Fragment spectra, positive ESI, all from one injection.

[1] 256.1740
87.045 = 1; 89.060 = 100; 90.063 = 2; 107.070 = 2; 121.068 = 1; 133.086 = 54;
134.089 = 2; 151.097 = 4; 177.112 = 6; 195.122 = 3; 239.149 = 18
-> Fragment formulas: 133.086 C6H13O3+, 89.060 C4H9O2+. C10H22O6, seen as [M+NH4]+; assigned to pentaethylene glycol, OCCOCCOCCOCCOCCO. Confidence 0.91. Eluted at 5.2 min.
Chance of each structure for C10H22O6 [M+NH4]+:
pentaethylene glycol, OCCOCCOCCOCCOCCO (0.91)
other (0.09)

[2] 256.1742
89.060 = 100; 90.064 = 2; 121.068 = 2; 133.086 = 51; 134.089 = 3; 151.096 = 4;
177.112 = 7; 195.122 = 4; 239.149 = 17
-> Peaks explained: 133.086 C6H13O3+, 89.060 C4H9O2+. C10H22O6, seen as [M+NH4]+; assigned to pentaethylene glycol, OCCOCCOCCOCCOCCO. Confidence 0.91. Eluted at 5.2 min.
Chance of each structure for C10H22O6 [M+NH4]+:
pentaethylene glycol, OCCOCCOCCOCCOCCO (0.91)
other (0.09)

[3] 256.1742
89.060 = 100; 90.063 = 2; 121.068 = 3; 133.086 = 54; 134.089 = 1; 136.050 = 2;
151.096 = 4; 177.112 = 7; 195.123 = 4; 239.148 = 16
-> Main product ions: 239.148 C10H23O6+, 195.123 C8H19O5+, 177.112 C8H17O4+, 133.086 C6H13O3+, 89.060 C4H9O2+. C10H22O6, seen as [M+NH4]+; assigned to pentaethylene glycol, OCCOCCOCCOCCOCCO. Class: Organooxygen compounds. Confidence 0.91. Eluted at 5.2 min.
Chance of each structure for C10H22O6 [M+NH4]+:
pentaethylene glycol, OCCOCCOCCOCCOCCO (0.91)
other (0.09)

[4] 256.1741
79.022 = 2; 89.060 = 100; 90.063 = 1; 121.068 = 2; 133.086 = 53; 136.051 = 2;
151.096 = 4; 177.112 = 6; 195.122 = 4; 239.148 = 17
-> Main product ions: 177.112 C8H17O4+, 151.096 C6H15O4+, 133.086 C6H13O3+, 89.060 C4H9O2+. C10H22O6, seen as [M+NH4]+; assigned to pentaethylene glycol, OCCOCCOCCOCCOCCO. Confidence 0.91. Eluted at 5.2 min.
Chance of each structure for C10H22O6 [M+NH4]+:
pentaethylene glycol, OCCOCCOCCOCCOCCO (0.91)
other (0.09)

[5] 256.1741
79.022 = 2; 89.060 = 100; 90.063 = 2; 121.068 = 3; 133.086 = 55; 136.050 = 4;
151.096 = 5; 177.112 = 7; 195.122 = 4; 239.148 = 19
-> Assigned ions: 239.148 C10H23O6+, 195.122 C8H19O5+, 177.112 C8H17O4+, 151.096 C6H15O4+, 133.086 C6H13O3+, 89.060 C4H9O2+. C10H22O6, seen as [M+NH4]+; assigned to pentaethylene glycol, OCCOCCOCCOCCOCCO. Confidence 0.91. Eluted at 5.3 min.
Chance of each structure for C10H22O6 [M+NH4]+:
pentaethylene glycol, OCCOCCOCCOCCOCCO (0.91)
other (0.09)

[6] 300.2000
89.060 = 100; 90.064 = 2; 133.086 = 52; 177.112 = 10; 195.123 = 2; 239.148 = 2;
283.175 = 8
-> Peaks explained: 283.175 C12H27O7+, 133.086 C6H13O3+, 89.060 C4H9O2+. C12H26O7, seen as [M+NH4]+; assigned to Hexaethylene glycol, OCCOCCOCCOCCOCCOCCO. Confidence 0.94. Eluted at 5.3 min.
Chance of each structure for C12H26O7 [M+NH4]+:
Hexaethylene glycol, OCCOCCOCCOCCOCCOCCO (0.94)
other (0.06)

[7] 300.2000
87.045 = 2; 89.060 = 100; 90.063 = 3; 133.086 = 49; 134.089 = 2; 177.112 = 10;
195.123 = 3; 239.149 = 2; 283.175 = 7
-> Losses: H3N (ammonia) to 283.175. C12H26O7, [M+NH4]+: Hexaethylene glycol or an isomer (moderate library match). OCCOCCOCCOCCOCCOCCO. Eluted at 5.4 min.

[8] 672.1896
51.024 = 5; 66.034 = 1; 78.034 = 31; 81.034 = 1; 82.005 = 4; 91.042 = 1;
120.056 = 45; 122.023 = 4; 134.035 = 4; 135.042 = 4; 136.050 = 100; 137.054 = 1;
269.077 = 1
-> Assigned ions: 136.050 C6H6N3O+, 134.035 C6H4N3O+, 122.023 C6H4NO2+, 120.056 C6H6N3+. Ion C32H25F3N9O5+; neutral C32H24F3N9O5, RDBE 24; structure open. Eluted at 5.9 min.

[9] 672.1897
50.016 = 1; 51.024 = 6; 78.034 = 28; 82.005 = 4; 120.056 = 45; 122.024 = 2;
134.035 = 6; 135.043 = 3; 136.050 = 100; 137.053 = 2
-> Fragment formulas: 136.050 C6H6N3O+, 134.035 C6H4N3O+, 120.056 C6H6N3+. Formula C33H28F2N7O5P ([M+H]+), rings plus double bonds: 23. No structure assigned. Eluted at 5.9 min.

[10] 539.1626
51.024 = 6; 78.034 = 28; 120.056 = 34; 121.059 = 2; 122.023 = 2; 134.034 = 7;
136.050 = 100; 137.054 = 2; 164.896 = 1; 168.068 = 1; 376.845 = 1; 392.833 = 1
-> C23H22F2N10O2P+ fits the precursor and fragments; [M+H]+ of C23H21F2N10O2P. Structure not assigned. Eluted at 6.0 min.

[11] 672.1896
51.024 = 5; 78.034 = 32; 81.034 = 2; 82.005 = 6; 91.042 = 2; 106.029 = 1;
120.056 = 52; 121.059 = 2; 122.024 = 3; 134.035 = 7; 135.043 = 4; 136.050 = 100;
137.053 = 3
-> Fragments: 136.050 C6H6N3O+, 134.035 C6H4N3O+, 120.056 C6H6N3+, 82.005 CH5ClNO+. Ion C34H29ClF2N7O4+; neutral C34H28ClF2N7O4, RDBE 23; structure open. Eluted at 6.1 min.

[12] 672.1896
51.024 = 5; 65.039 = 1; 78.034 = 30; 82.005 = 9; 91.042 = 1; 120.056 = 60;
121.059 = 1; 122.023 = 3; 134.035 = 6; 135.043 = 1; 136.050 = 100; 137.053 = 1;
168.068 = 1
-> Main product ions: 136.050 C6H6N3O+, 134.035 C6H4N3O+, 120.056 C6H6N3+. Ion C25H31FN7O14+; neutral C25H30FN7O14, RDBE 14; structure open. Eluted at 6.3 min.

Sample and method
Source given for the study: environmental samples
Study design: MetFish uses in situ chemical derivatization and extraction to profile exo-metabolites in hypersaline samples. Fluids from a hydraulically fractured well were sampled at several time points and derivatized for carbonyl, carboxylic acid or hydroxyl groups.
This injection: method: carboxylic derivatization
Project: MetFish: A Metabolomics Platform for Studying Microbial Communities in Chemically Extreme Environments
